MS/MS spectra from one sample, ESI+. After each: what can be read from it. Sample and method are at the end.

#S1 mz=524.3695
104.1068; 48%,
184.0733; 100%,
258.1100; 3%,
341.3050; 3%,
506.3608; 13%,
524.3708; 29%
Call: lysophosphatidylcholine; LPC 18:0; C26H54NO7P; [M+H]+. Retention 9.2 min.
Peak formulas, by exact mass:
  m/z 104.1068 C5H14NO+
  m/z 184.0733 C5H15NO4P+
  m/z 506.3608 C26H53NO6P+
  m/z 524.3708 C26H55NO7P+ precursor

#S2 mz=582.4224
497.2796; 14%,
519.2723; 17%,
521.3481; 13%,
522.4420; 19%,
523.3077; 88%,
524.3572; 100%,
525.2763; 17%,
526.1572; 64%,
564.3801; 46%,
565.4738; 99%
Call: Unknown. Retention 9.3 min.

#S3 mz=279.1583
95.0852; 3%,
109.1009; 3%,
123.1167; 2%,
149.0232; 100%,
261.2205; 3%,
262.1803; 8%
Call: Neutral formula C16H22O4 ([M+H]+); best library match Dibutyl phthalate, SMILES O(CCCC)C(=O)c1ccccc1C(=O)OCCCC. Stereochemistry is not determined. Retention 9.3 min.
Peak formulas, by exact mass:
  m/z 95.0852 C7H11+
  m/z 109.1009 C8H13+
  m/z 123.1167 C9H15+
  m/z 149.0232 C8H5O3+

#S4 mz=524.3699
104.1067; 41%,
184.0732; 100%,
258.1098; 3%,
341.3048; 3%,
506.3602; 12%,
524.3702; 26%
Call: [M+H]+ of LPC 18:0, C26H54NO7P (rule-based lipid annotation). Retention 9.4 min.
Peak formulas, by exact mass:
  m/z 104.1067 C5H14NO+
  m/z 184.0732 C5H15NO4P+
  m/z 506.3602 C26H53NO6P+
  m/z 524.3702 C26H55NO7P+ precursor

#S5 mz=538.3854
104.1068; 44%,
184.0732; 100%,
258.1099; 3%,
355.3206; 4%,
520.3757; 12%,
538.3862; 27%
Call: Level 3: LPC 19:0 | C27H56NO7P | [M+H]+. Retention 10.0 min.
Peak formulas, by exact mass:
  m/z 104.1068 C5H14NO+
  m/z 184.0732 C5H15NO4P+
  m/z 520.3757 C27H55NO6P+
  m/z 538.3862 C27H57NO7P+ precursor

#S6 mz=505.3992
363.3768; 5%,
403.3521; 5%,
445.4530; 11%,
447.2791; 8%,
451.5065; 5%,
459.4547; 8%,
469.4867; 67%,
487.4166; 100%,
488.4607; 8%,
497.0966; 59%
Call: No annotation. Retention 10.1 min.

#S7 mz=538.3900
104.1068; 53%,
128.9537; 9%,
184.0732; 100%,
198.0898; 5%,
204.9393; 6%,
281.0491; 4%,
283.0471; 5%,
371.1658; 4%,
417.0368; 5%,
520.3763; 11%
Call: No annotation. Retention 10.2 min.

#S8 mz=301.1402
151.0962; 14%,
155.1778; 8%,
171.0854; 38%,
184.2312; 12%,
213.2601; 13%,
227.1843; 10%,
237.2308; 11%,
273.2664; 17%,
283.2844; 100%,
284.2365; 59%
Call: Not annotated. Retention 11.3 min.

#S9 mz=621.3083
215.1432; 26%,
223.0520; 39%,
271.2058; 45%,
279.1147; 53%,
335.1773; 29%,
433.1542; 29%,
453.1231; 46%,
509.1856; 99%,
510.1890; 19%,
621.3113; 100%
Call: Likely formula C33H50O7P2 ([M+H]+, ion C33H51O7P2+). (p = 0.96). Retention 12.0 min.
Peak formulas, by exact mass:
  m/z 215.1432 C15H19O+
  m/z 223.0520 C11H12O3P+
  m/z 271.2058 C19H27O+
  m/z 279.1147 C15H20O3P+
  m/z 433.1542 C19H31O7P2+
  m/z 453.1231 C21H27O7P2+
  m/z 509.1856 C25H35O7P2+
  m/z 621.3113 C33H51O7P2+ precursor
Chance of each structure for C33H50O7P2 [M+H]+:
  CC(C)(C)c1ccc(OP2OCC3(CO2)COP(=O)(Oc2ccc(C(C)(C)C)cc2C(C)(C)C)OC3)c(C(C)(C)C)c1 (30%)
  CC(C)(C)c1ccc(OP2(=O)OCC3(CO2)COP(=O)(c2ccc(C(C)(C)C)cc2C(C)(C)C)OC3)c(C(C)(C)C)c1 (in silico) (4%)
  something else (66%)

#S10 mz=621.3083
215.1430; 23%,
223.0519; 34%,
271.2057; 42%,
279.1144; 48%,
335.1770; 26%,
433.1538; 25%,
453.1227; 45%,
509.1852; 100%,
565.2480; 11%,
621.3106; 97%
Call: Likely formula C33H50O7P2 ([M+H]+, ion C33H51O7P2+). (p = 0.96). Retention 12.2 min.
Peak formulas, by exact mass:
  m/z 215.1430 C15H19O+
  m/z 223.0519 C11H12O3P+
  m/z 271.2057 C19H27O+
  m/z 279.1144 C15H20O3P+
  m/z 335.1770 C19H28O3P+
  m/z 433.1538 C19H31O7P2+
  m/z 453.1227 C21H27O7P2+
  m/z 509.1852 C25H35O7P2+
  m/z 565.2480 C29H43O7P2+
  m/z 621.3106 C33H51O7P2+ precursor
Chance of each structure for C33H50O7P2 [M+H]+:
  CC(C)(C)c1ccc(OP2OCC3(CO2)COP(=O)(Oc2ccc(C(C)(C)C)cc2C(C)(C)C)OC3)c(C(C)(C)C)c1 (30%)
  CC(C)(C)c1ccc(OP2(=O)OCC3(CO2)COP(=O)(c2ccc(C(C)(C)C)cc2C(C)(C)C)OC3)c(C(C)(C)C)c1 (in silico) (4%)
  something else (66%)

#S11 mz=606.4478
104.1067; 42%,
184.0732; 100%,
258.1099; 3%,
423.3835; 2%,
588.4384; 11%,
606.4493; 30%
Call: Lipid: LPC 24:1 (C32H64NO7P, [M+H]+). Retention 13.2 min.
Peak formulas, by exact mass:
  m/z 104.1067 C5H14NO+
  m/z 184.0732 C5H15NO4P+
  m/z 588.4384 C32H63NO6P+
  m/z 606.4493 C32H65NO7P+ precursor

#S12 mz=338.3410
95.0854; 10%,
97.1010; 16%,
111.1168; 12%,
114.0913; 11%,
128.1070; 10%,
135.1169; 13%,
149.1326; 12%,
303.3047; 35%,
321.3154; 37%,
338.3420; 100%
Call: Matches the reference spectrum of FA 22:1 amide: C22H43NO, ion [M+H]+. Retention 13.7 min.
Peak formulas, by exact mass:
  m/z 97.1010 C7H13+
  m/z 111.1168 C8H15+
  m/z 114.0913 C6H12NO+
  m/z 128.1070 C7H14NO+
  m/z 135.1169 C10H15+
  m/z 149.1326 C11H17+
  m/z 303.3047 C22H39+
  m/z 321.3154 C22H41O+
  m/z 338.3420 C22H44NO+ precursor

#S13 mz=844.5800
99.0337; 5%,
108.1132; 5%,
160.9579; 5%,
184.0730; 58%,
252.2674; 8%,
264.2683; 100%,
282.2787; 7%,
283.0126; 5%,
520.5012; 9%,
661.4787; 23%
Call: Level 4: C49H83NO8P+. Retention 14.2 min.
Peak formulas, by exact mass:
  m/z 184.0730 C5H15NO4P+
  m/z 252.2674 C17H34N+
  m/z 264.2683 C18H34N+
  m/z 282.2787 C18H36NO+

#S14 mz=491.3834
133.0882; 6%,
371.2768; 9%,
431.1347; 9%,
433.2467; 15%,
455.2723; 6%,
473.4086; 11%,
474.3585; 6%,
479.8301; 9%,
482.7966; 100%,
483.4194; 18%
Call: Not annotated. Retention 14.3 min.

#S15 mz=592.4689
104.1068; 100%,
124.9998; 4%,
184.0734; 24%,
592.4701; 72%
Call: [M+H]+ of LPC O-24:1, C32H66NO6P. (p = 0.94). Retention 14.5 min.
Peak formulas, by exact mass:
  m/z 104.1068 C5H14NO+
  m/z 124.9998 C2H6O4P+
  m/z 184.0734 C5H15NO4P+
  m/z 592.4701 C32H67NO6P+ precursor

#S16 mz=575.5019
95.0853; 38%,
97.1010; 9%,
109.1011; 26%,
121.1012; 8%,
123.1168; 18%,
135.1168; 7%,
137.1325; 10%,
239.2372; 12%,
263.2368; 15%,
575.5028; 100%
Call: Likely formula C37H68O5 ([M+H-H2O]+, ion C37H67O4+). (p = 0.95). Retention 15.0 min.
Peak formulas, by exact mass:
  m/z 95.0853 C7H11+
  m/z 97.1010 C7H13+
  m/z 109.1011 C8H13+
  m/z 121.1012 C9H13+
  m/z 123.1168 C9H15+
  m/z 135.1168 C10H15+
  m/z 137.1325 C10H17+
  m/z 239.2372 C16H31O+
  m/z 263.2368 C18H31O+
  m/z 575.5028 C37H67O4+ precursor

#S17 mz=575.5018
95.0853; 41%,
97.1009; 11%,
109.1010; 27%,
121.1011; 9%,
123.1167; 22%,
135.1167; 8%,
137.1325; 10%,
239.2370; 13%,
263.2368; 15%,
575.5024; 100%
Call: Composition C37H67O4+; not identified further. (p = 0.99). Retention 15.4 min.
Peak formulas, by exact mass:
  m/z 95.0853 C7H11+
  m/z 97.1009 C7H13+
  m/z 109.1010 C8H13+
  m/z 121.1011 C9H13+
  m/z 123.1167 C9H15+
  m/z 135.1167 C10H15+
  m/z 137.1325 C10H17+
  m/z 239.2370 C16H31O+
  m/z 263.2368 C18H31O+
  m/z 575.5024 C37H67O4+ precursor

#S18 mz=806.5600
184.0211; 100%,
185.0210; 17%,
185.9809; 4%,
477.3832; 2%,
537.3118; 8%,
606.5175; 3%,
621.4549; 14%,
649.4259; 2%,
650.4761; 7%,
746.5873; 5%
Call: Unknown. Retention 15.9 min.

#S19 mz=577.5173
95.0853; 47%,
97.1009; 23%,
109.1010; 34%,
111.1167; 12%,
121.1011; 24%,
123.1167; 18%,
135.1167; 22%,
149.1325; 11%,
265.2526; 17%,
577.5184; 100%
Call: Composition C37H69O4+; not identified further. (p = 1.00). Retention 16.8 min.
Peak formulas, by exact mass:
  m/z 95.0853 C7H11+
  m/z 97.1009 C7H13+
  m/z 109.1010 C8H13+
  m/z 111.1167 C8H15+
  m/z 121.1011 C9H13+
  m/z 123.1167 C9H15+
  m/z 135.1167 C10H15+
  m/z 149.1325 C11H17+
  m/z 265.2526 C18H33O+
  m/z 577.5184 C37H69O4+ precursor

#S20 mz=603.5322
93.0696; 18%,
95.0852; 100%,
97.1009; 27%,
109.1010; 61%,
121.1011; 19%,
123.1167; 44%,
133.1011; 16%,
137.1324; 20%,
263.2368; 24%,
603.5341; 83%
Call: Likely formula C39H72O5 ([M+H-H2O]+, ion C39H71O4+). (p = 0.92). Retention 17.2 min.
Peak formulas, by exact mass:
  m/z 93.0696 C7H9+
  m/z 95.0852 C7H11+
  m/z 97.1009 C7H13+
  m/z 109.1010 C8H13+
  m/z 121.1011 C9H13+
  m/z 123.1167 C9H15+
  m/z 133.1011 C10H13+
  m/z 137.1324 C10H17+
  m/z 263.2368 C18H31O+
  m/z 603.5341 C39H71O4+ precursor

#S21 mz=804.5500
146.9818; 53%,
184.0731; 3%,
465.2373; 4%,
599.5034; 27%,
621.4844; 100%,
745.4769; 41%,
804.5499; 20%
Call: Likely formula C44H80NO8P ([M+Na]+, ion C44H80NNaO8P+). Class: Glycerophospholipids. (p = 0.95). Retention 17.5 min.
Peak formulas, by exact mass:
  m/z 146.9818 C2H5NaO4P+
  m/z 745.4769 C41H71NaO8P+
  m/z 804.5499 C44H80NNaO8P+ precursor

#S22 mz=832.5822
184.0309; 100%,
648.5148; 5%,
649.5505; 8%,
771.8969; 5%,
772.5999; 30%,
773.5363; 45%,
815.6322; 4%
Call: No annotation. Retention 17.9 min.

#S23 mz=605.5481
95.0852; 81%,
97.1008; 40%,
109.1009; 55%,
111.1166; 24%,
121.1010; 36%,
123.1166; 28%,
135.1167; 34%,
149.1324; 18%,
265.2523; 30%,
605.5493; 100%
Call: Composition C39H73O4+; not identified further. (p = 1.00). Retention 18.7 min.
Peak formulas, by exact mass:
  m/z 95.0852 C7H11+
  m/z 97.1008 C7H13+
  m/z 109.1009 C8H13+
  m/z 111.1166 C8H15+
  m/z 121.1010 C9H13+
  m/z 123.1166 C9H15+
  m/z 135.1167 C10H15+
  m/z 149.1324 C11H17+
  m/z 265.2523 C18H33O+
  m/z 605.5493 C39H73O4+ precursor

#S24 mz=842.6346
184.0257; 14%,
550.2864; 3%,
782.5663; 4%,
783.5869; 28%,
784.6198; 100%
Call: Unassigned. Retention 19.5 min.

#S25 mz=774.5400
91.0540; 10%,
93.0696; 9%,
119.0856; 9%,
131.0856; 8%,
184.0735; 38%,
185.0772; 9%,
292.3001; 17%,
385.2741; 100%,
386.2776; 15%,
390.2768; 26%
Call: Composition C45H77NO7P+; not identified further. Class: Glycerophospholipids. (p = 1.00). Retention 19.7 min.
Peak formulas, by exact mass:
  m/z 91.0540 C7H7+
  m/z 93.0696 C7H9+
  m/z 119.0856 C9H11+
  m/z 131.0856 C10H11+
  m/z 184.0735 C5H15NO4P+
  m/z 292.3001 C20H38N+
  m/z 385.2741 C25H37O3+

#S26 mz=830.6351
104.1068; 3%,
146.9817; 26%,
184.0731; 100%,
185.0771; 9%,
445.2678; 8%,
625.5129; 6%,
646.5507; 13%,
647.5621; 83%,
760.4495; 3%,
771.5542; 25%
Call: Unassigned. Retention 19.8 min.

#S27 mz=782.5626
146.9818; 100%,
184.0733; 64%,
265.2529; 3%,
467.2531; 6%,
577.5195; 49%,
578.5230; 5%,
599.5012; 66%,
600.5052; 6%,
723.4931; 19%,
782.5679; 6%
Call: [M+Na]+ of PC 34:1, C42H82NO8P. (p = 0.97). Retention 20.4 min.
Peak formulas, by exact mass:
  m/z 146.9818 C2H5NaO4P+
  m/z 467.2531 C23H41NaO6P+
  m/z 723.4931 C39H73NaO8P+
  m/z 782.5679 C42H82NNaO8P+ precursor

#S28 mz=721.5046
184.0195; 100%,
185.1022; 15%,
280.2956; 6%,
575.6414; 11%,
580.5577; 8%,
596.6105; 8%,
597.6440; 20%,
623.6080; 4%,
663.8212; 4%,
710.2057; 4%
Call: Not annotated. Retention 20.9 min.

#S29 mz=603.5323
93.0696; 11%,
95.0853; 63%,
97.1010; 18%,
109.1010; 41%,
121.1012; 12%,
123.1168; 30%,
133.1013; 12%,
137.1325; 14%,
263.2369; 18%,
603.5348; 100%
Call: Likely formula C39H72O5 ([M+H-H2O]+, ion C39H71O4+). (p = 0.92). Retention 21.1 min.
Peak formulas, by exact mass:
  m/z 93.0696 C7H9+
  m/z 95.0853 C7H11+
  m/z 97.1010 C7H13+
  m/z 109.1010 C8H13+
  m/z 121.1012 C9H13+
  m/z 123.1168 C9H15+
  m/z 133.1013 C10H13+
  m/z 137.1325 C10H17+
  m/z 263.2369 C18H31O+
  m/z 603.5348 C39H71O4+ precursor

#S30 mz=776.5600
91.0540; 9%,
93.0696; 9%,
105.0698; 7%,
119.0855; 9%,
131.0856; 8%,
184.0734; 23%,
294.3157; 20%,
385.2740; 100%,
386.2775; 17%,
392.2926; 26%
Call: Composition C45H79NO7P+; not identified further. Class: Glycerophospholipids. (p = 1.00). Retention 21.3 min.
Peak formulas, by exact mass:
  m/z 91.0540 C7H7+
  m/z 93.0696 C7H9+
  m/z 105.0698 C8H9+
  m/z 119.0855 C9H11+
  m/z 131.0856 C10H11+
  m/z 184.0734 C5H15NO4P+
  m/z 294.3157 C20H40N+
  m/z 385.2740 C25H37O3+

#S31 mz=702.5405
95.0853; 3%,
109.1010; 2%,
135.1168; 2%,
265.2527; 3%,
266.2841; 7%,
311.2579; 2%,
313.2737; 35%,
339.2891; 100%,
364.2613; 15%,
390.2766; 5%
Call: Likely formula C39H76NO7P ([M+H]+, ion C39H77NO7P+). (p = 0.98). Retention 21.7 min.
Peak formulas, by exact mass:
  m/z 266.2841 C18H36N+
  m/z 313.2737 C19H37O3+
  m/z 339.2891 C21H39O3+
  m/z 390.2766 C20H41NO4P+

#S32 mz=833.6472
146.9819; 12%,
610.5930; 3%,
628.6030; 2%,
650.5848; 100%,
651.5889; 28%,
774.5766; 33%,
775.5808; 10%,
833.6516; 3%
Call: Likely formula C47H91N2O6P ([M+Na]+, ion C47H91N2NaO6P+). (p = 1.00). Retention 22.2 min.
Peak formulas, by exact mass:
  m/z 146.9819 C2H5NaO4P+
  m/z 774.5766 C44H82NNaO6P+
  m/z 833.6516 C47H91N2NaO6P+ precursor

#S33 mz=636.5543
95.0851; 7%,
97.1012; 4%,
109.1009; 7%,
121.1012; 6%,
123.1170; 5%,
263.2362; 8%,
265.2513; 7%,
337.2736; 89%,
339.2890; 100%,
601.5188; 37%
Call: [M+NH4]+ of DG 18:1_18:2, C39H70O5 (rule-based lipid annotation). Double-bond positions are not determined. Retention 22.3 min.
Peak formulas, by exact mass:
  m/z 95.0851 C7H11+
  m/z 97.1012 C7H13+
  m/z 109.1009 C8H13+
  m/z 121.1012 C9H13+
  m/z 123.1170 C9H15+
  m/z 263.2362 C18H31O+
  m/z 265.2513 C18H33O+
  m/z 337.2736 C21H37O3+
  m/z 339.2890 C21H39O3+
  m/z 601.5188 C39H69O4+

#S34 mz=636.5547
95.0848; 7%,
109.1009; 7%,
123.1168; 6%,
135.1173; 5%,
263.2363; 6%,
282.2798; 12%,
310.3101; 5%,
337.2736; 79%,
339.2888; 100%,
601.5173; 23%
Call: [M+NH4]+ of DG 18:1_18:2, C39H70O5 (rule-based lipid annotation). Double-bond positions are not determined. Retention 22.5 min.
Peak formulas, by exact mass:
  m/z 95.0848 C7H11+
  m/z 109.1009 C8H13+
  m/z 123.1168 C9H15+
  m/z 135.1173 C10H15+
  m/z 263.2363 C18H31O+
  m/z 282.2798 C18H36NO+
  m/z 310.3101 C20H40NO+
  m/z 337.2736 C21H37O3+
  m/z 339.2888 C21H39O3+
  m/z 601.5173 C39H69O4+

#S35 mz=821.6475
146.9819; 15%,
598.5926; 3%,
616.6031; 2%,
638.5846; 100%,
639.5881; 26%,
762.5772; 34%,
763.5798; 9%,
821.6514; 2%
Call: Likely formula C46H91N2O6P ([M+Na]+, ion C46H91N2NaO6P+). (p = 0.99). Retention 22.5 min.
Peak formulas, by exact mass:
  m/z 146.9819 C2H5NaO4P+
  m/z 762.5772 C43H82NNaO6P+
  m/z 821.6514 C46H91N2NaO6P+ precursor

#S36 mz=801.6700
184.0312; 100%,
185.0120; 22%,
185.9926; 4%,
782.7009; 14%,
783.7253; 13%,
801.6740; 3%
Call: Unknown. Retention 22.7 min.

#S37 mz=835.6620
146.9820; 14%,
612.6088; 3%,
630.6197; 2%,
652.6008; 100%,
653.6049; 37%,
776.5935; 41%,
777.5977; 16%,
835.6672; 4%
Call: [M+Na]+ of SM 42:2;O2, C47H93N2O6P. (p = 1.00). Retention 23.0 min.
Peak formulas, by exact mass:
  m/z 146.9820 C2H5NaO4P+
  m/z 776.5935 C44H84NNaO6P+
  m/z 835.6672 C47H93N2NaO6P+ precursor

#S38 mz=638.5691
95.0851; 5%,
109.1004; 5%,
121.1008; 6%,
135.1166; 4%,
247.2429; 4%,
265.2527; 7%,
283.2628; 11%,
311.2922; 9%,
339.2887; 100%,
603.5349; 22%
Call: Lipid: DG 18:1_18:1 (C39H72O5, [M+NH4]+). Retention 23.2 min.
Peak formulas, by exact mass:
  m/z 95.0851 C7H11+
  m/z 109.1004 C8H13+
  m/z 121.1008 C9H13+
  m/z 247.2429 C18H31+
  m/z 265.2527 C18H33O+
  m/z 283.2628 C18H35O2+
  m/z 339.2887 C21H39O3+
  m/z 603.5349 C39H71O4+

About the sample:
Sample origin: Homo sapiens
Acquired on: LTQ Velos ETD
Sample: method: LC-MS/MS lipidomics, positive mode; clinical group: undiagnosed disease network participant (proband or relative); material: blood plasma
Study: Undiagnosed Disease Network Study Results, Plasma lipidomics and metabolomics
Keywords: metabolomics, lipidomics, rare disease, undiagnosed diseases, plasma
